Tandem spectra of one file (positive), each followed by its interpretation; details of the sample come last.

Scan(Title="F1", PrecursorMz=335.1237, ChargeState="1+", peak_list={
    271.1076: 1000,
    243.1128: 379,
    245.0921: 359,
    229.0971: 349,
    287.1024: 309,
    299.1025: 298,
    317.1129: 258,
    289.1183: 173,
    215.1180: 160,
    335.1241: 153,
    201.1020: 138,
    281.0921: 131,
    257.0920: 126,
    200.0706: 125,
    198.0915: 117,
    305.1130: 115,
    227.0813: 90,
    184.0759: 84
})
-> Peaks explained: 271.1076 C15H15N2O3+, 245.0921 C13H13N2O3+, 243.1128 C14H15N2O2+, 229.0971 C13H13N2O2+. Likely formula C16H18N2O6 ([M+H]+, ion C16H19N2O6+). Confidence 0.83. Energy setting: 27.5.

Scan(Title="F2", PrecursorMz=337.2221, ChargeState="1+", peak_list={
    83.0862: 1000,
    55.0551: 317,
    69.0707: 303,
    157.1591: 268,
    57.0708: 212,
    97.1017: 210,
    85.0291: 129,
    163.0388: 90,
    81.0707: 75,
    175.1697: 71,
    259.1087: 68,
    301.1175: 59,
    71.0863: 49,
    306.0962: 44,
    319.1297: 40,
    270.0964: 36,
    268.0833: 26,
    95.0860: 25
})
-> Main product ions: 157.1591 C10H21O+, 97.1017 C7H13+, 83.0862 C6H11+, 69.0707 C5H9+, 57.0708 C4H9+, 55.0551 C4H7+. Likely formula C16H32O7 ([M+H]+, ion C16H33O7+). Likely class: Fatty Acyls. Confidence 0.98. Energy setting: 27.5.

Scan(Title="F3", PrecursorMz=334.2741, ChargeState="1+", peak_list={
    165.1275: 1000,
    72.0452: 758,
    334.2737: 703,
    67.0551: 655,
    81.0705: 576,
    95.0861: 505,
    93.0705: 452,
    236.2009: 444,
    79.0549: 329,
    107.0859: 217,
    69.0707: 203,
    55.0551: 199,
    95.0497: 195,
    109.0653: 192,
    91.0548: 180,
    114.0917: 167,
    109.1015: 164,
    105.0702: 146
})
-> Assigned ions: 165.1275 C11H17O+, 95.0861 C7H11+, 93.0705 C7H9+, 81.0705 C6H9+, 72.0452 C3H6NO+, 67.0551 C5H7+. The ion is C21H36NO2+. Confidence 0.97. Energy setting: 27.5.

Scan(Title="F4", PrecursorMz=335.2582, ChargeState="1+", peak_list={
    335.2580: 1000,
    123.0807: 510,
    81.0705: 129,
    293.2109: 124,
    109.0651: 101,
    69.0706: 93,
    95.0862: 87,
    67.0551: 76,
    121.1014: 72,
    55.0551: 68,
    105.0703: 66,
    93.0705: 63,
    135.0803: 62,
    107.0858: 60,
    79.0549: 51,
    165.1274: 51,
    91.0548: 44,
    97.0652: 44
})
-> Assigned ions: 123.0807 C8H11O+, 81.0705 C6H9+. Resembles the [M+H]+ spectrum of FA 18:4 ethyl ester (m/z 305.2475); the precursor differs by +CH2O. Formula C21H34O3, [M+H]+. Treat the relationship as a lead only. Energy setting: 27.5.

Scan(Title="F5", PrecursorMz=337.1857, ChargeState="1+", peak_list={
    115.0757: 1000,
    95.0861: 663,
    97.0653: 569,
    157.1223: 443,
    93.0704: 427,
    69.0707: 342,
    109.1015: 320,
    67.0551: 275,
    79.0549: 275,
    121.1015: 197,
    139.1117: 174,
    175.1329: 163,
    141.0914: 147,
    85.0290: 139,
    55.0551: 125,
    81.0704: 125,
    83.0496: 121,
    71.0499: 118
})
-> Fragment formulas: 115.0757 C6H11O2+, 97.0653 C6H9O+, 95.0861 C7H11+. Likely formula C15H28O8 ([M+H]+, ion C15H29O8+). Confidence 0.98. Energy setting: 27.5.
Chance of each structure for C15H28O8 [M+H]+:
  0.20 C=CC(CO)C(CCO)CCOC1OC(CO)C(O)C(O)C1O
  0.80 something else

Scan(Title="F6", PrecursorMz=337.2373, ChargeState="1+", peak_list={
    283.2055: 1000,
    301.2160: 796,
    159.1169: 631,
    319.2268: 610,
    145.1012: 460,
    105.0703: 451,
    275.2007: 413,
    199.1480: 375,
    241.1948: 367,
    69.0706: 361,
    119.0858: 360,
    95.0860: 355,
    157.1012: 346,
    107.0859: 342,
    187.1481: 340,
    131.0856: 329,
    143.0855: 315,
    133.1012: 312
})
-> Fragment formulas: 301.2160 C20H29O2+, 283.2055 C20H27O+, 159.1169 C12H15+. The ion is C20H33O4+. Confidence 1.00. Energy setting: 27.5.

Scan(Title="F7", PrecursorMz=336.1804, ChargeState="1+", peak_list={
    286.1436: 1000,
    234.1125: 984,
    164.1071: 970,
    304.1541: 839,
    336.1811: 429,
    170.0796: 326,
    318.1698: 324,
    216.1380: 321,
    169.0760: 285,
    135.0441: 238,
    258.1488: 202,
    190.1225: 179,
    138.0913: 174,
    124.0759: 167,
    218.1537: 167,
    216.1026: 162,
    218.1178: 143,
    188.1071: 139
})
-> Fragments: 304.1541 C17H22NO4+, 286.1436 C17H20NO3+, 234.1125 C13H16NO3+, 164.1071 C10H14NO+. Likely formula C18H25NO5 ([M+H]+, ion C18H26NO5+). Confidence 0.91. Energy setting: 27.5.

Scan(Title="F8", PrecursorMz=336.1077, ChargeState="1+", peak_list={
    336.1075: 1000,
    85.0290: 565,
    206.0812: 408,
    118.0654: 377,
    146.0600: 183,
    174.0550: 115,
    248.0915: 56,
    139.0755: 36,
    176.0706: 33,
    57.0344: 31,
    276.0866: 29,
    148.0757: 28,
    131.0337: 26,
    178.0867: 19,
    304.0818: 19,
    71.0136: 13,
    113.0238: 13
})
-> Fragment formulas: 206.0812 C11H12NO3+, 85.0290 C4H5O2+. The ion is C16H18NO7+. Confidence 0.99. Energy setting: 27.5.

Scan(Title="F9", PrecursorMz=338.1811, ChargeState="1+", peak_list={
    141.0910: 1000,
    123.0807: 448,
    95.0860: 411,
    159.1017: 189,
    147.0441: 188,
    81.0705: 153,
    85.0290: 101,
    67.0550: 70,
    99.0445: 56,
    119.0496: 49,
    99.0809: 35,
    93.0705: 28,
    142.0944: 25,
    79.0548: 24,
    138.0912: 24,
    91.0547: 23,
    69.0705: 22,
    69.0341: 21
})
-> Peaks explained: 159.1017 C8H15O3+, 141.0910 C8H13O2+, 123.0807 C8H11O+, 95.0860 C7H11+. Level 3: related to the [M+NH4]+ ion of [(2S,3R,4S,5S,6R)-3,4,5-trihydroxy-6-(hydroxymethyl)oxan-2-yl] (2E,6E)-8-hydroxy-2,6-dimethylocta-2,6-dienoate, CC(=CCO)CCC=C(C)C(=O)OC1OC(CO)C(O)C(O)C1O, with -C2H2 (-26.0157 Da). Likely C14H24O8, observed as [M+NH4]+. The link is tentative. Energy setting: 27.5.

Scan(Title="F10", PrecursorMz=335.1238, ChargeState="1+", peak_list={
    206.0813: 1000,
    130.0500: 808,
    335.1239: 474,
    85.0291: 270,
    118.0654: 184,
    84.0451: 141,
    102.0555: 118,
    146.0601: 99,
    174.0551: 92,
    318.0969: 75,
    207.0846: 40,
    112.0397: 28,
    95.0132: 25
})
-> Main product ions: 206.0813 C11H12NO3+, 130.0500 C5H8NO3+, 118.0654 C8H8N+, 85.0291 C4H5O2+. Likely formula C16H18N2O6 ([M+H]+, ion C16H19N2O6+). Confidence 0.74. Energy setting: 27.5.

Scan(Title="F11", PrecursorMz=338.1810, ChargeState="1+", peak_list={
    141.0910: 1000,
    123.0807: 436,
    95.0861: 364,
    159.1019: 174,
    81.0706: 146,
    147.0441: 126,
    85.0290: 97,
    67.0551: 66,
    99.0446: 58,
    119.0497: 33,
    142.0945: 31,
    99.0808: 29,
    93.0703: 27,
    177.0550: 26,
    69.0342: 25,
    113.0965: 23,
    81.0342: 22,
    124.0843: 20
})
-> Peaks explained: 141.0910 C8H13O2+, 123.0807 C8H11O+. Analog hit: [(2S,3R,4S,5S,6R)-3,4,5-trihydroxy-6-(hydroxymethyl)oxan-2-yl] (2E,6E)-8-hydroxy-2,6-dimethylocta-2,6-dienoate | CC(=CCO)CCC=C(C)C(=O)OC1OC(CO)C(O)C(O)C1O | [M+NH4]+ | delta -26.0157 | -C2H2. Ion C14H28NO8+, neutral C14H24O8. The scaffold is a hypothesis. Energy setting: 27.5.

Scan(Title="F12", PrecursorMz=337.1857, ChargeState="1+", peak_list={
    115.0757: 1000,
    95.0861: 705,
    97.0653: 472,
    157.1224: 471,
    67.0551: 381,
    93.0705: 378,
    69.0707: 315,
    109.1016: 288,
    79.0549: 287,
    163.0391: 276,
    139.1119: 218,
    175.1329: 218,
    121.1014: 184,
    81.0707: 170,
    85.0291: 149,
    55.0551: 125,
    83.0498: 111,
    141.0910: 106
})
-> Peaks explained: 115.0757 C6H11O2+, 95.0861 C7H11+. Likely formula C15H28O8 ([M+H]+, ion C15H29O8+). Likely class: Fatty Acyls. Confidence 0.98. Energy setting: 27.5.
Chance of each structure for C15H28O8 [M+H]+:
  0.20 C=CC(CO)C(CCO)CCOC1OC(CO)C(O)C(O)C1O
  0.80 something else
